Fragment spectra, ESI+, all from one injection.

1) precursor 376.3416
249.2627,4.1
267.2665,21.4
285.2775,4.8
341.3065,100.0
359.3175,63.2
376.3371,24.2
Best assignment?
Likely formula C21H42O4 ([M+NH4]+, ion C21H46NO4+). It comes off at 3.5 min.
Peaks: 267.2665: C18H35O+; 285.2775: C18H37O2+ (C3H9NO2 lost); 341.3065: C21H41O3+ (H2O + NH3 lost); 359.3175: C21H43O4+ (NH3 lost)

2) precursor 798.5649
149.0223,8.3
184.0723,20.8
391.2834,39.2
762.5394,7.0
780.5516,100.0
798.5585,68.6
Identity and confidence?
Likely formula C44H80NO9P ([M+H]+, ion C44H81NO9P+). Class: Glycerophospholipids. It comes off at 3.6 min.
Peaks: 149.0223: C8H5O3+; 184.0723: C5H15NO4P+; 391.2834: C24H39O4+; 762.5394: C44H77NO7P+ (2 H2O lost); 780.5516: C44H79NO8P+ (H2O lost); 798.5585: precursor

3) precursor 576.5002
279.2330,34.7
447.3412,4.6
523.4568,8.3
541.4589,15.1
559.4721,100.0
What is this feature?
Likely formula C36H62O4 ([M+NH4]+, ion C36H66NO4+). It comes off at 3.8 min.
Peaks: 279.2330: C18H31O2+; 541.4589: C36H61O3+ (H2O + NH3 lost); 559.4721: C36H63O4+ (NH3 lost)

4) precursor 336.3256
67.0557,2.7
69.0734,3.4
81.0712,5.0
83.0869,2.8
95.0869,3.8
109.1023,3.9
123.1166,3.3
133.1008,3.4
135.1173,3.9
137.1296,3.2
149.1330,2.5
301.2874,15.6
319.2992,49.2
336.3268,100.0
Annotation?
Composition C22H42NO+; not identified further. It comes off at 3.8 min.
Peaks: 123.1166: C9H15+; 133.1008: C10H13+; 135.1173: C10H15+; 149.1330: C11H17+; 301.2874: C22H37+ (H2O + NH3 lost); 319.2992: C22H39O+ (NH3 lost); 336.3268: precursor

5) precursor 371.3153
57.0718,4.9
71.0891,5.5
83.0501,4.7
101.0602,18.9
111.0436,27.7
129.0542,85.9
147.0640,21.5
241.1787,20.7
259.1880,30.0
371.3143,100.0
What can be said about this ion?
Neutral formula C22H42O4 ([M+H]+); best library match Di(2-ethylhexyl) adipate, SMILES CCCCC(CC)COC(=O)CCCCC(=O)OCC(CC)CCCC. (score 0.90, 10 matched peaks). It comes off at 4.2 min.
Peaks: 83.0501: C5H7O+; 101.0602: C5H9O2+; 111.0436: C6H7O2+; 129.0542: C6H9O3+; 241.1787: C14H25O3+ from *C(=O)CCCCC(=O)OCC(CC)CCCC; 371.3143: precursor

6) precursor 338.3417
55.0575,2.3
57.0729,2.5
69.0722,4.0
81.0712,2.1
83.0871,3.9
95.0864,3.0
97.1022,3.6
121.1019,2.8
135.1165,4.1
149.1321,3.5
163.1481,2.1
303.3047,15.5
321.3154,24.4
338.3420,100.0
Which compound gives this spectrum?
Composition C22H44NO+; not identified further. It comes off at 4.5 min.
Peaks: 95.0864: C7H11+; 97.1022: C7H13+; 121.1019: C9H13+; 135.1165: C10H15+; 149.1321: C11H17+; 163.1481: C12H19+; 303.3047: C22H39+ (H2O + NH3 lost); 321.3154: C22H41O+ (NH3 lost); 338.3420: precursor

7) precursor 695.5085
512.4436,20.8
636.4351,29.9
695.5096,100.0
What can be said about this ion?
Likely formula C37H73N2O6P ([M+Na]+, ion C37H73N2NaO6P+). Class: Sphingolipids. It comes off at 4.5 min.
Peaks: 636.4351: C34H64NNaO6P+ (C3H9N lost); 695.5096: precursor

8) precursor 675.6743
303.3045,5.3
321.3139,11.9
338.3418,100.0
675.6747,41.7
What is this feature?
Composition C44H87N2O2+; not identified further. It comes off at 4.5 min.
Peaks: 303.3045: C22H39+; 321.3139: C22H41O+; 338.3418: C22H44NO+; 675.6747: precursor

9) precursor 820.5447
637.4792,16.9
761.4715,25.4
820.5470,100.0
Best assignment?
Likely formula C44H80NO9P ([M+Na]+, ion C44H80NNaO9P+). It comes off at 4.7 min.
Peaks: 761.4715: C41H71NaO9P+ (C3H9N lost); 820.5470: precursor

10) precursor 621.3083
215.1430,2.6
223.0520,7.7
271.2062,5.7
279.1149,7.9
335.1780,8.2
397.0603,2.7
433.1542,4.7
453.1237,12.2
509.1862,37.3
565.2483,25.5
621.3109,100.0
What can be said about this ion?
Likely formula C33H50O7P2 ([M+H]+, ion C33H51O7P2+). Class: Benzene and substituted derivatives. It comes off at 4.8 min.
Peaks: 215.1430: C15H19O+; 223.0520: C11H12O3P+; 271.2062: C19H27O+; 279.1149: C15H20O3P+; 397.0603: C17H19O7P2+; 433.1542: C19H31O7P2+; 453.1237: C21H27O7P2+; 509.1862: C25H35O7P2+; 565.2483: C29H43O7P2+ (C4H8 lost); 621.3109: precursor
Ranked candidates for C33H50O7P2 [M+H]+: CC(C)(C)c1ccc(OP2OCC3(CO2)COP(=O)(Oc2ccc(C(C)(C)C)cc2C(C)(C)C)OC3)c(C(C)(C)C)c1 0.30; CC(C)(C)c1ccc(OP2(=O)OCC3(CO2)COP(=O)(c2ccc(C(C)(C)C)cc2C(C)(C)C)OC3)c(C(C)(C)C)c1 (in silico) 0.04; other 0.66

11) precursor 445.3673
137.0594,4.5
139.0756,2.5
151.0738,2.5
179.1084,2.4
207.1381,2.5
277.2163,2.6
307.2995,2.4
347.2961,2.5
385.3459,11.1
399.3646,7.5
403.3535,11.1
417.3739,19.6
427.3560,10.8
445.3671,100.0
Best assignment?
Composition C29H49O3+; not identified further. It comes off at 4.9 min.
Peaks: 137.0594: C8H9O2+; 139.0756: C8H11O2+; 207.1381: C13H19O2+; 277.2163: C18H29O2+; 307.2995: C21H39O+; 347.2961: C23H39O2+ (C6H10O lost); 385.3459: C27H45O+ (C2H4O2 lost); 399.3646: C28H47O+ (CH2O2 lost); 417.3739: C28H49O2+ (CO lost); 427.3560: C29H47O2+ (H2O lost); 445.3671: precursor
Ranked candidates for C29H48O3 [M+H]+: CC(=O)Oc1cc(C)c2c(c1)CCC(C)(CCCC(C)CCCC(C)CCCC(C)C)O2 0.17; CC(=CCC1=C(C)C(=O)C2(C)OC2(C)C1=O)CCCC(C)CCCC(C)CCCC(C)C 0.05; Cc1c(C)c2c(c(C)c1O)CC(=O)C(C)(CCCC(C)CCCC(C)CCCC(C)C)O2 0.03; other 0.75

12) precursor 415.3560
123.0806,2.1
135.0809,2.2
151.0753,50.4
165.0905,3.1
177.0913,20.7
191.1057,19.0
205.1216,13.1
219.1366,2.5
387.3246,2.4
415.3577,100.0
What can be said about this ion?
Composition C28H47O2+; not identified further. It comes off at 5.0 min.
Peaks: 123.0806: C8H11O+; 135.0809: C9H11O+; 151.0753: C9H11O2+; 165.0905: C10H13O2+; 177.0913: C11H13O2+; 191.1057: C12H15O2+; 205.1216: C13H17O2+; 219.1366: C14H19O2+; 387.3246: C26H43O2+ (C2H4 lost); 415.3577: precursor

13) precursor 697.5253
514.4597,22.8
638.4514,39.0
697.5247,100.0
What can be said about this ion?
[M+Na]+ of SM 32:1;O2, C37H75N2O6P. It comes off at 5.1 min.
Peaks: 638.4514: C34H66NNaO6P+ (C3H9N lost); 697.5247: precursor

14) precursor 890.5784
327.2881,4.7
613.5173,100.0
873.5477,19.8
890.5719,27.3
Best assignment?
phosphatidylinositol; PI 37:4; C46H81O13P; [M+NH4]+. It comes off at 5.5 min.
Peaks: 327.2881: C20H39O3+; 613.5173: C40H69O4+; 873.5477: C46H82O13P+ (NH3 lost); 890.5719: precursor

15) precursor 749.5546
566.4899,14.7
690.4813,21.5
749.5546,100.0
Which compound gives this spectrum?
Likely formula C41H79N2O6P ([M+Na]+, ion C41H79N2NaO6P+). Class: Sphingolipids. It comes off at 5.6 min.
Peaks: 690.4813: C38H70NNaO6P+ (C3H9N lost); 749.5546: precursor

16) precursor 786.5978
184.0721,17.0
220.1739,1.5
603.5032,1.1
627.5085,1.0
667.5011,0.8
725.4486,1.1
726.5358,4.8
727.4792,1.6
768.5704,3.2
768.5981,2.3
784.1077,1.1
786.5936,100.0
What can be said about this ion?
Fragments are those of a phosphatidylcholine. Mass fits PC 36:2, C44H84NO8P, as [M+H]+. It comes off at 5.6 min.
Peaks: 184.0721: C5H15NO4P+; 627.5085: C37H72O5P+; 768.5704: C44H81O8P+•; 786.5936: precursor

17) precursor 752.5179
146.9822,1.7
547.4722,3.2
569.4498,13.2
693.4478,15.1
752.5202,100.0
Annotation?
Likely formula C40H76NO8P ([M+Na]+, ion C40H76NNaO8P+). Class: Glycerophospholipids. It comes off at 5.7 min.
Peaks: 146.9822: C2H5NaO4P+; 693.4478: C37H67NaO8P+ (C3H9N lost); 752.5202: precursor

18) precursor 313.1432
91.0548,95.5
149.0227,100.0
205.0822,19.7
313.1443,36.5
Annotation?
Benzyl butyl phthalate, CCCCOC(=O)c1ccccc1C(=O)OCc1ccccc1 or a close isomer (C19H20O4, [M+H]+). It comes off at 5.7 min.
Peaks: 91.0548: C7H7+; 149.0227: C8H5O3+; 313.1443: precursor
Ranked candidates for C19H20O4 [M+H]+: Benzyl butyl phthalate, CCCCOC(=O)c1ccccc1C(=O)OCc1ccccc1 0.45; other 0.55

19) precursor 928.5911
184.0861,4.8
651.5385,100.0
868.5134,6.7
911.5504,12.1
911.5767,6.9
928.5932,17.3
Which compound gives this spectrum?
[M+NH4]+ of PI 40:6, C49H83O13P (rule-based lipid annotation). It comes off at 5.7 min.

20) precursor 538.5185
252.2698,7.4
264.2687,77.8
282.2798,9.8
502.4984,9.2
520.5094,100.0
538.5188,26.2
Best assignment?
ceramide; Cer 18:1;O2/16:0; C34H67NO3; [M+H]+. It comes off at 5.9 min.
Peaks: 252.2698: C17H34N+; 264.2687: C18H34N+; 282.2798: C18H36NO+; 502.4984: C34H64NO+ (2 H2O lost); 520.5094: C34H66NO2+ (H2O lost); 538.5188: precursor

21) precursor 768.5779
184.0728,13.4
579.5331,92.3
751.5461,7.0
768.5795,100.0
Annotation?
Lipid: PG 34:0 (C40H79O10P, [M+NH4]+). It comes off at 6.3 min.
Peaks: 579.5331: C37H71O4+; 751.5461: C40H80O10P+ (NH3 lost); 768.5795: precursor

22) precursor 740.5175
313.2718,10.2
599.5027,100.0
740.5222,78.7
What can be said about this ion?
Composition C41H75NO8P+; not identified further. It comes off at 6.4 min.
Peaks: 313.2718: C19H37O3+; 599.5027: C39H67O4+; 740.5222: precursor

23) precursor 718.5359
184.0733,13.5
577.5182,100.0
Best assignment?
Composition C39H77NO8P+; not identified further. It comes off at 6.9 min.
Peaks: 184.0733: C5H15NO4P+; 577.5182: C37H69O4+

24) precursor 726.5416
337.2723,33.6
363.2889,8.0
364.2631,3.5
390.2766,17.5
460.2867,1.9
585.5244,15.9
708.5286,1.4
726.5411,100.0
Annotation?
[M+H]+ of PE O-36:4, C41H76NO7P. It comes off at 6.9 min.
Peaks: 337.2723: C21H37O3+; 363.2889: C23H39O3+; 585.5244: C39H69O3+; 708.5286: C41H75NO6P+ (H2O lost); 726.5411: precursor

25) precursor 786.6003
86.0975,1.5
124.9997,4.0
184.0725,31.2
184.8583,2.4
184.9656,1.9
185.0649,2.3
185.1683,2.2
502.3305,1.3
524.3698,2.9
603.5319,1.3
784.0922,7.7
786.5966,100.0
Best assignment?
PC 36:2, C44H84NO8P, [M+H]+; phosphatidylcholine by its class-specific fragments. It comes off at 6.9 min.
Peaks: 124.9997: C2H6O4P+; 184.0725: C5H15NO4P+; 502.3305: C26H49NO6P+; 524.3698: C26H55NO7P+; 603.5319: C39H71O4+; 786.5966: precursor

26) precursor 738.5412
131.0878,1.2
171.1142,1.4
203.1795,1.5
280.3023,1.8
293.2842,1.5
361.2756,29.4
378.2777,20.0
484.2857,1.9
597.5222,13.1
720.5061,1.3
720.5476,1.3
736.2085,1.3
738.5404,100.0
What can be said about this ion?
Likely formula C42H76NO7P ([M+H]+, ion C42H77NO7P+). It comes off at 6.9 min.
Peaks: 203.1795: C15H23+; 293.2842: C20H37O+; 597.5222: C40H69O3+; 738.5404: precursor

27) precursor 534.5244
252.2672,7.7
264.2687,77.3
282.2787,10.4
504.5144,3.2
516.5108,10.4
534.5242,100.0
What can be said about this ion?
Composition C35H68NO2+; not identified further. Class: Sphingolipids. It comes off at 7.1 min.
Peaks: 252.2672: C17H34N+; 264.2687: C18H34N+; 282.2787: C18H36NO+; 504.5144: C34H66NO+ (CH2O lost); 516.5108: C35H66NO+ (H2O lost); 534.5242: precursor

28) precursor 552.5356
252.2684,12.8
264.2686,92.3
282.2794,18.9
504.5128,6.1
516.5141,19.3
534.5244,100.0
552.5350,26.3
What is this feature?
Level 3: Cer 18:1;O2/17:0 | C35H69NO3 | [M+H]+. Double-bond positions are not determined. It comes off at 7.1 min.
Peaks: 252.2684: C17H34N+; 264.2686: C18H34N+; 282.2794: C18H36NO+; 504.5128: C34H66NO+ (CH4O2 lost); 516.5141: C35H66NO+ (2 H2O lost); 534.5244: C35H68NO2+ (H2O lost); 552.5350: precursor

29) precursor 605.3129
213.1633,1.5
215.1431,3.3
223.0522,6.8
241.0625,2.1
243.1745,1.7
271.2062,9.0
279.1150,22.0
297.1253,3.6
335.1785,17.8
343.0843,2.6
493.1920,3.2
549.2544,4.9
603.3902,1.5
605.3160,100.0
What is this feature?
C33H50O6P2, [M+H]+: Bis (2,4-di-tert-butylphenyl) pentaerythritol diphosphite or an isomer (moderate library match). CC(C)(C)c1ccc(OP2OCC3(CO2)COP(Oc2ccc(C(C)(C)C)cc2C(C)(C)C)OC3)c(C(C)(C)C)c1. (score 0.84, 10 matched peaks). It comes off at 7.3 min.
Peaks: 213.1633: C16H21+; 215.1431: C15H19O+; 223.0522: C11H12O3P+; 243.1745: C17H23O+; 271.2062: C19H27O+; 335.1785: C19H28O3P+; 605.3160: precursor

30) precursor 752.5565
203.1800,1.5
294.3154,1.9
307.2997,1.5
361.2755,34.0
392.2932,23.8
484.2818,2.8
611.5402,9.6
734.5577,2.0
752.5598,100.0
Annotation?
[M+H]+ of PE O-38:5, C43H78NO7P. It comes off at 7.3 min.
Peaks: 203.1800: C15H23+; 294.3154: C20H40N+; 307.2997: C21H39O+; 361.2755: C23H37O3+; 484.2818: C25H43NO6P+; 611.5402: C41H71O3+; 752.5598: precursor

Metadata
Source: Homo sapiens
Sample metadata: material: plasma
Study: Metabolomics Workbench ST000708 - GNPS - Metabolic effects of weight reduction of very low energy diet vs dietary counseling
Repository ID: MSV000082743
